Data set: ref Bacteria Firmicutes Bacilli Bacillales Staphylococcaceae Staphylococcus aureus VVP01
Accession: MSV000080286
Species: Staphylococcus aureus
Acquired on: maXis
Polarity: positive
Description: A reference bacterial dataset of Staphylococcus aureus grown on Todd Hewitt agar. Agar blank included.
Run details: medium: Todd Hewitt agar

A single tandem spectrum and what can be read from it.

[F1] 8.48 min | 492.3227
107.0513/12|135.0778/10|137.0599/11|165.0528/11|
167.0722/11|183.0645/20|184.0721/11 "C5H15NO4P+"|251.0467/55|
307.1095/76 "C16H20O4P+"|363.1707/100 "C20H28O4P+"|364.1750/21|419.2347/22 "C24H36O4P+"|
435.2663/12 "C25H40O4P+"|490.3212/21
Composition C28H47NO4P+; not identified further. Another ion of the same compound would help confirm this.
